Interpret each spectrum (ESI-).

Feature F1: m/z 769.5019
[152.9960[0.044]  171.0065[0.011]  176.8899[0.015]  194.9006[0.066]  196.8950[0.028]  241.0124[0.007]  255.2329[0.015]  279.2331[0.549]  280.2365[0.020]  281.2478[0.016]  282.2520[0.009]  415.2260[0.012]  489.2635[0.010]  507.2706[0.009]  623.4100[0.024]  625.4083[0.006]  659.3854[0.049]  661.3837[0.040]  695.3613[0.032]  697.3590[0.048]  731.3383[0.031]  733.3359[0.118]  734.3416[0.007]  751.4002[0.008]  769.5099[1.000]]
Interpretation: Lipid: PG 18:2_18:2 (C42H75O10P, [M-H]-).
Assigned peaks: 769.5099 C42H74O10P- precursor | 623.4100 C35H60O7P- (loss of C7H14O3) | 279.2331 C18H31O2- | 152.9960 C3H6O5P-

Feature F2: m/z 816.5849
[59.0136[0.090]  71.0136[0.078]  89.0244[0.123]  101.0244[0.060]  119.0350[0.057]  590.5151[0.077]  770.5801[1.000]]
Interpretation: The ion is C44H82NO12-.
Assigned peaks: 770.5801 C43H80NO10- (loss of CH2O2) | 590.5151 C37H68NO4- | 119.0350 C4H7O4- | 101.0244 C4H5O3- | 89.0244 C3H5O3- | 71.0136 C3H3O2- | 59.0136 C2H3O2-

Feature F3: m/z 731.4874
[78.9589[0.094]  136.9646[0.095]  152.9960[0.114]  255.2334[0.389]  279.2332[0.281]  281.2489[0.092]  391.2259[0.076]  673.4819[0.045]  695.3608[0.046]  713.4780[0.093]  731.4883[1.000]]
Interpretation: Likely formula C39H73O10P ([M-H]-, ion C39H72O10P-). Likely class: Glycerophospholipids.
Assigned peaks: 731.4883 C39H72O10P- precursor | 713.4780 C39H70O9P- (loss of H2O) | 673.4819 C37H70O8P- (loss of C2H2O2) | 391.2259 C19H36O6P- | 281.2489 C18H33O2- | 279.2332 C18H31O2- | 255.2334 C16H31O2- | 152.9960 C3H6O5P- | 136.9646 C2H2O5P- | 78.9589 O3P-
Structure candidates for C39H73O10P [M-H]-, most likely first: 0.17 CCCCCCCCC=CCCCCCCCC(=O)OC(COC(=O)CCCCCCCCCCCCCCC)COP(=O)(O)OCC(=O)O (in silico) | 0.03 CCCCCCCCC=CCCCCCCCC(=O)OCC(COP(=O)(O)OCC(=O)O)OC(=O)CCCCCCCCCCCCCCC (in silico) | 0.80 other

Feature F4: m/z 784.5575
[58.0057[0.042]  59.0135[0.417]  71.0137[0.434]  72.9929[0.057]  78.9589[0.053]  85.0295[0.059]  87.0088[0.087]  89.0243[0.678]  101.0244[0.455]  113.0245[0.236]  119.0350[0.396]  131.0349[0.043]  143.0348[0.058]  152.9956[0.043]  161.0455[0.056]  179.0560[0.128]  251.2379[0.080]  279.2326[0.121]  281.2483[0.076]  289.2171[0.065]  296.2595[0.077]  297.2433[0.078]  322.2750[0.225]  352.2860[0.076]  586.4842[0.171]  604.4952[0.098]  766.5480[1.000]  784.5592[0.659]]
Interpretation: The ion is C43H78NO11-.
Assigned peaks: 784.5592 C43H78NO11- precursor | 766.5480 C43H76NO10- (loss of H2O) | 604.4952 C37H66NO5- (loss of C6H12O6) | 586.4842 C37H64NO4- (loss of C6H14O7) | 352.2860 C21H38NO3- | 322.2750 C20H36NO2- | 297.2433 C18H33O3- | 296.2595 C18H34NO2- | 289.2171 C19H29O2- | 281.2483 C18H33O2- | 279.2326 C18H31O2- | 251.2379 C17H31O- | 179.0560 C6H11O6- | 161.0455 C6H9O5- | 143.0348 C6H7O4- | 131.0349 C5H7O4- | 119.0350 C4H7O4- | 113.0245 C5H5O3- | 101.0244 C4H5O3- | 89.0243 C3H5O3- | 87.0088 C3H3O3- | 85.0295 C4H5O2- | 72.9929 C2HO3- | 71.0137 C3H3O2- | 59.0135 C2H3O2-

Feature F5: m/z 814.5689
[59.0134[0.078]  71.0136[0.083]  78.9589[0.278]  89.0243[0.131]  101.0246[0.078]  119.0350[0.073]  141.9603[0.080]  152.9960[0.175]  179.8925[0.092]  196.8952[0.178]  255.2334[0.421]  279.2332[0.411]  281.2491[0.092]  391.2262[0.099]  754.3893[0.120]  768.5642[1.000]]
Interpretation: The ion is C44H80NO12-. This ion alone may not settle the call.
Assigned peaks: 768.5642 C43H78NO10- (loss of CH2O2) | 281.2491 C18H33O2- | 279.2332 C18H31O2- | 255.2334 C16H31O2- | 119.0350 C4H7O4- | 101.0246 C4H5O3- | 89.0243 C3H5O3- | 71.0136 C3H3O2- | 59.0134 C2H3O2-

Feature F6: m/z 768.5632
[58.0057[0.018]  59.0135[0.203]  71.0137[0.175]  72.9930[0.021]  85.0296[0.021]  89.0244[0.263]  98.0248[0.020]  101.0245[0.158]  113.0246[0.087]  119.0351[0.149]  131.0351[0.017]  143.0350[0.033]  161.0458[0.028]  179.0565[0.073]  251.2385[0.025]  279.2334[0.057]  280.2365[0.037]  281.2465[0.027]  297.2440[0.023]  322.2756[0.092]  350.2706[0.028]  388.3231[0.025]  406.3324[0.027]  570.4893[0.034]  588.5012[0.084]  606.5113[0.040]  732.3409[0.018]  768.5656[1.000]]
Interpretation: The ion is C43H78NO10-.
Assigned peaks: 768.5656 C43H78NO10- precursor | 606.5113 C37H68NO5- (loss of C6H10O5) | 588.5012 C37H66NO4- (loss of C6H12O6) | 570.4893 C37H64NO3- (loss of C6H14O7) | 406.3324 C25H44NO3- | 388.3231 C25H42NO2- | 350.2706 C21H36NO3- | 322.2756 C20H36NO2- | 297.2440 C18H33O3- | 279.2334 C18H31O2- | 251.2385 C17H31O- | 179.0565 C6H11O6- | 161.0458 C6H9O5- | 143.0350 C6H7O4- | 131.0351 C5H7O4- | 119.0351 C4H7O4- | 113.0246 C5H5O3- | 101.0245 C4H5O3- | 98.0248 C4H4NO2- | 89.0244 C3H5O3- | 85.0296 C4H5O2- | 72.9930 C2HO3- | 71.0137 C3H3O2- | 59.0135 C2H3O2-

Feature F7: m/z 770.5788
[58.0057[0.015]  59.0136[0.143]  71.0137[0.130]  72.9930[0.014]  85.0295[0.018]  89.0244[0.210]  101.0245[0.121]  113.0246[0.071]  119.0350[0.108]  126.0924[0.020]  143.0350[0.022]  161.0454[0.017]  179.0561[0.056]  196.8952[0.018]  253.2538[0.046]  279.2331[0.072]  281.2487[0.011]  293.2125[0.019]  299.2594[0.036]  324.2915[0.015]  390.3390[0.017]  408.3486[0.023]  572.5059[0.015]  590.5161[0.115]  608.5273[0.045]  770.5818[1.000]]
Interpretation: The ion is C43H80NO10-.
Assigned peaks: 770.5818 C43H80NO10- precursor | 608.5273 C37H70NO5- (loss of C6H10O5) | 590.5161 C37H68NO4- (loss of C6H12O6) | 572.5059 C37H66NO3- (loss of C6H14O7) | 408.3486 C25H46NO3- | 390.3390 C25H44NO2- | 324.2915 C20H38NO2- | 299.2594 C18H35O3- | 293.2125 C18H29O3- | 281.2487 C18H33O2- | 279.2331 C18H31O2- | 253.2538 C17H33O- | 179.0561 C6H11O6- | 161.0454 C6H9O5- | 143.0350 C6H7O4- | 126.0924 C7H12NO- | 119.0350 C4H7O4- | 113.0246 C5H5O3- | 101.0245 C4H5O3- | 89.0244 C3H5O3- | 85.0295 C4H5O2- | 72.9930 C2HO3- | 71.0137 C3H3O2- | 59.0136 C2H3O2-

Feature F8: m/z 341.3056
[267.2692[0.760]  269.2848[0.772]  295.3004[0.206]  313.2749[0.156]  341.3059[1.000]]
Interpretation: The ion is C21H41O3-.
Assigned peaks: 341.3059 C21H41O3- precursor | 313.2749 C19H37O3- (loss of C2H4) | 295.3004 C20H39O- (loss of CH2O2) | 269.2848 C18H37O- (loss of C3H4O2) | 267.2692 C18H35O- (loss of C3H6O2)

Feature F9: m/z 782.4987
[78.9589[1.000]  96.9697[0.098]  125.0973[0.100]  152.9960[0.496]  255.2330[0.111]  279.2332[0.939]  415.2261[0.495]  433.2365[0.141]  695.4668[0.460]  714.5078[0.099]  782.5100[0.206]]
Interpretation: PS 18:2_18:2, C42H74NO10P, [M-H]-; phosphatidylserine by its class-specific fragments.
Assigned peaks: 695.4668 C39H68O8P- (loss of C3H5NO2) | 433.2365 C21H38O7P- | 415.2261 C21H36O6P- | 279.2332 C18H31O2- | 255.2330 C16H31O2- | 152.9960 C3H6O5P- | 125.0973 C8H13O- | 96.9697 H2O4P- | 78.9589 O3P-

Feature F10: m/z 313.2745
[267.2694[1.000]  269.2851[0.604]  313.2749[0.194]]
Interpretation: The ion is C19H37O3-.
Assigned peaks: 313.2749 C19H37O3- precursor | 269.2851 C18H37O- (loss of CO2) | 267.2694 C18H35O- (loss of CH2O2)

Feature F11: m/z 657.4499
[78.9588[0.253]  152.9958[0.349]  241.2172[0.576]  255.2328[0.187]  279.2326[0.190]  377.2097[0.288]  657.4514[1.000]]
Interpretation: Level 3: PA 15:0_18:2 | C36H67O8P | [M-H]-.
Assigned peaks: 657.4514 C36H66O8P- precursor | 377.2097 C18H34O6P- | 279.2326 C18H31O2- | 255.2328 C16H31O2- | 241.2172 C15H29O2- | 152.9958 C3H6O5P- | 78.9588 O3P-

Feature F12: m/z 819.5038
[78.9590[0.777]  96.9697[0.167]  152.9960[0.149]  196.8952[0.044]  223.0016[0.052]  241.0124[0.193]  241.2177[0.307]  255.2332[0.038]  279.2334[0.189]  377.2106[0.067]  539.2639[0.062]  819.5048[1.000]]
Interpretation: PI 15:0_18:2, C42H77O13P, [M-H]-; phosphatidylinositol by its class-specific fragments. Double-bond positions are not determined.
Assigned peaks: 819.5048 C42H76O13P- precursor | 539.2639 C24H44O11P- | 377.2106 C18H34O6P- | 279.2334 C18H31O2- | 255.2332 C16H31O2- | 241.2177 C15H29O2- | 241.0124 C6H10O8P- | 223.0016 C6H8O7P- | 152.9960 C3H6O5P- | 96.9697 H2O4P- | 78.9590 O3P-
